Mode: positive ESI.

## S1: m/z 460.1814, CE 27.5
56.9656:76
72.0813:128 C4H10N+
84.0812:98 C5H10N+
86.0969:115 C5H12N+
103.0546:103 C8H7+
120.0810:1000 C8H10N+
129.1026:68
137.0600:63 C8H9O2+
166.0864:464 C9H12NO2+
337.0713:80
Call: Ion C20H30NO11+, likely [M+H]+ of C20H29NO11; structure open. (p = 0.91).

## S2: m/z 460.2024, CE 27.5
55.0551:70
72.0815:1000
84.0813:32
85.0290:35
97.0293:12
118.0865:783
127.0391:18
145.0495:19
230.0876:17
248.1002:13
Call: Unknown.

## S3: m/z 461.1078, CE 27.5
68.9980:10
123.0078:21
131.0495:20 C9H7O+
165.0910:10
199.0389:18 C12H7O3+
213.0549:44 C13H9O3+
241.0496:258 C14H9O4+
269.0446:234 C15H9O5+
299.0550:1000 C16H11O6+
300.0586:37
Call: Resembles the [M+H]+ spectrum of Plantaginin (O=c1cc(-c2ccc(O)cc2)oc2cc(OC3OC(CO)C(O)C(O)C3O)c(O)c(O)c12, m/z 449.1078); the precursor differs by +C. Likely C22H20O11, observed as [M+H]+. The scaffold is a hypothesis.

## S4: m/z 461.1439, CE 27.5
107.0496:27
161.0596:19
239.0704:27
241.0492:18
243.1009:13
256.0721:35
284.0677:495 C16H12O5+•
285.0720:17
299.0912:1000 C17H15O5+
300.0945:45
Call: Ion C23H25O10+, likely [M+H]+ of C23H24O10; structure open. (p = 0.95).
Ranked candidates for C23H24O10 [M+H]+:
- 6,4'-Dimethoxyisoflavone-7-glucoside, COc1ccc(-c2coc3cc(OC4OC(CO)C(O)C(O)C4O)c(OC)cc3c2=O)cc1, p=10%
- something else, p=90%

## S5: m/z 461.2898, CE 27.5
67.0551:975 C5H7+
79.0549:1000 C6H7+
81.0706:945 C6H9+
91.0548:968 C7H7+
93.0704:931 C7H9+
95.0861:509 C7H11+
105.0703:767 C8H9+
129.0699:492 C10H9+
131.0856:568 C10H11+
461.2897:804 C27H41O6+ precursor
Call: Composition C27H41O6+; not identified further. (p = 0.97).

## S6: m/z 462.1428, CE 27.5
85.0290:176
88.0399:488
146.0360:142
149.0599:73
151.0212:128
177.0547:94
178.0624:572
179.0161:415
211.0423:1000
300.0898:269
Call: No confident match or formula.

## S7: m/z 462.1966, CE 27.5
69.0343:316 C4H5O+
85.0290:915 C4H5O2+
87.0083:289 C3H3O3+
97.0289:242 C5H5O2+
105.0187:413 C3H5O4+
127.0392:504 C6H7O3+
137.0597:1000 C8H9O2+
287.0550:675
287.1272:259 C17H19O4+
301.0702:244
Call: Ion C20H32NO11+, likely [M+NH4]+ of C20H28O11; structure open. (p = 0.96).

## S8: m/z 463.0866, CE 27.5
85.0291:11
137.0233:36
213.0546:27
241.0494:16
287.0549:1000 C15H11O6+
288.0580:27
301.0711:41 C16H13O6+
463.0864:28 C21H19O12+ precursor
Call: Composition C21H19O12+; not identified further. Class: Flavonoids. (p = 0.99).

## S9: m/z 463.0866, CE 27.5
85.0291:11
137.0233:36
213.0546:27
241.0494:16
287.0549:1000 C15H11O6+
288.0580:27
301.0711:41 C16H13O6+
463.0864:28 C21H19O12+ precursor
Call: Composition C21H19O12+; not identified further. (p = 0.99).

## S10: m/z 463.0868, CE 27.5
73.0291:34 C3H5O2+
85.0290:91 C4H5O2+
113.0237:27 C5H5O3+
121.0285:34 C7H5O2+
131.0339:28 C5H7O4+
153.0182:57 C7H5O4+
165.0184:23 C8H5O4+
286.0472:26
287.0548:1000 C15H11O6+
301.0705:63
Call: Neutral formula C21H18O12 ([M+H]+); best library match Kaempferol 3-glucuronide, SMILES O=C(O)C1OC(Oc2c(-c3ccc(O)cc3)oc3cc(O)cc(O)c3c2=O)C(O)C(O)C1O. No standard was run, so an isomer is possible.

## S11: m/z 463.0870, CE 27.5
73.0292:16
85.0291:37
121.0285:26
137.0234:81 C7H5O3+
149.0237:28
185.0589:23
213.0544:55 C13H9O3+
241.0496:25
287.0550:1000 C15H11O6+
288.0584:39
Call: [M+H]+ of C21H18O12: Luteolin 7-glucuronide, O=C(O)C1OC(Oc2cc(O)c3c(=O)cc(-c4ccc(O)c(O)c4)oc3c2)C(O)C(O)C1O, or an isomer much like it. (p = 0.92).
Ranked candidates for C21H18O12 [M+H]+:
- Luteolin 7-glucuronide, O=C(O)C1OC(Oc2cc(O)c3c(=O)cc(-c4ccc(O)c(O)c4)oc3c2)C(O)C(O)C1O, p=30%
- Luteolin 3'-o-glucuronide, O=C(O)C1OC(Oc2cc(-c3cc(=O)c4c(O)cc(O)cc4o3)ccc2O)C(O)C(O)C1O, p=5%
- something else, p=65%

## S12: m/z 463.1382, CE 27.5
67.0551:151 C5H7+
81.0704:163 C6H9+
91.0547:166 C7H7+
146.0362:436 C9H6O2+•
161.0597:399 C10H9O2+
284.0685:197 C16H12O5+•
285.0754:1000 C16H13O5+
413.1032:180 C25H17O6+ (loss of CH6O2)
445.1286:854 C26H21O7+ (loss of H2O)
463.1387:935 C26H23O8+ precursor
Call: Composition C26H23O8+; not identified further. (p = 0.99).

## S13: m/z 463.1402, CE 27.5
67.0551:94 C5H7+
81.0706:111 C6H9+
161.0597:81 C10H9O2+
171.0805:96 C12H11O+
255.0652:1000 C15H11O4+
283.0602:403 C16H11O5+
284.0678:156 C16H12O5+•
285.0757:219 C16H13O5+
445.1283:415 C26H21O7+ (loss of H2O)
463.1389:495 C26H23O8+ precursor
Call: Ion C26H23O8+, likely [M+H]+ of C26H22O8; structure open. (p = 0.95).
Ranked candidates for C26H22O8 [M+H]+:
- COc1ccc(-c2coc3c4c(ccc3c2=O)OC(c2ccc(O)c(OC)c2)C(CO)O4)cc1, p=49%
- something else, p=51%

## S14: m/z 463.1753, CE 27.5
67.0550:91 C5H7+
79.0549:56 C6H7+
81.0706:110 C6H9+
93.0704:81 C7H9+
351.1224:212 C21H19O5+
363.0860:69 C21H15O6+
379.1170:126 C22H19O6+ (loss of C5H8O)
407.1124:1000 C23H19O7+ (loss of C4H8)
422.1349:101 C24H22O7+•
463.1750:916 C27H27O7+ precursor
Call: Ion formula probably C27H27O7+. (p = 0.59).

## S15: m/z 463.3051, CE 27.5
67.0551:894 C5H7+
69.0706:286 C5H9+
79.0549:543 C6H7+
81.0705:1000 C6H9+
91.0548:442 C7H7+
93.0704:714 C7H9+
105.0704:316 C8H9+
107.0859:364 C8H11+
149.1325:352 C11H17+
463.3051:513 C27H43O6+ precursor
Call: Composition C27H43O6+; not identified further. (p = 0.95).

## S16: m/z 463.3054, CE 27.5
67.0551:810 C5H7+
79.0549:561 C6H7+
81.0706:1000 C6H9+
91.0548:347 C7H7+
93.0705:794 C7H9+
95.0861:295 C7H11+
107.0860:427 C8H11+
121.1014:249 C9H13+
149.1326:451 C11H17+
463.3067:415 C27H43O6+ precursor
Call: Composition C27H43O6+; not identified further. (p = 0.95).

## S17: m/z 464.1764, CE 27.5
81.0341:57 C5H5O+
108.0812:88 C7H10N+
110.0604:206 C6H8NO+
136.0759:212 C8H10NO+
150.0915:53 C9H12NO+
154.0863:1000 C8H12NO2+
196.0970:150 C10H14NO3+
214.1073:96 C10H16NO4+
270.1337:228 C13H20NO5+
288.1442:566 C13H22NO6+
Call: Composition C19H30NO12+; not identified further. (p = 0.98).

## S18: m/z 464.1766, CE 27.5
57.0342:296 C3H5O+
69.0343:1000 C4H5O+
85.0290:980 C4H5O2+
87.0447:716 C4H7O2+
97.0289:843 C5H5O2+
115.0392:946 C5H7O3+
131.0492:241 C9H7O+
133.0497:937 C5H9O4+
154.0860:283 C8H12NO2+
303.0501:684
Call: Composition C19H30NO12+; not identified further. Class: Organooxygen compounds. (p = 1.00).

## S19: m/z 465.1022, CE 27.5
69.0343:28 C4H5O+
85.0291:88 C4H5O2+
97.0288:29 C5H5O2+
137.0233:46 C7H5O3+
153.0182:44 C7H5O4+
165.0185:27 C8H5O4+
201.0549:24 C12H9O3+
229.0495:47 C13H9O4+
257.0447:28 C14H9O5+
303.0498:1000 C15H11O7+
Call: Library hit: Hyperoside; C21H20O12; [M+H]+; O=c1c(OC2OC(CO)C(O)C(O)C2O)c(-c2ccc(O)c(O)c2)oc2cc(O)cc(O)c12. Alternative with the same formula: Isoquercitroside (O=c1c(OC2OC(C(O)CO)C(O)C2O)c(-c2ccc(O)c(O)c2)oc2cc(O)cc(O)c12).

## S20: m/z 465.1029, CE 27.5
121.0287:12
137.0234:43 C7H5O3+
153.0183:53 C7H5O4+
165.0183:25
201.0547:24
229.0496:63 C13H9O4+
257.0446:39
285.0394:16
303.0498:1000 C15H11O7+
304.0529:14
Call: Composition C21H21O12+; not identified further. Class: Flavonoids. (p = 1.00).

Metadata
Study organism: Indigofera bungeana
MS platform: Q Exactive
Project: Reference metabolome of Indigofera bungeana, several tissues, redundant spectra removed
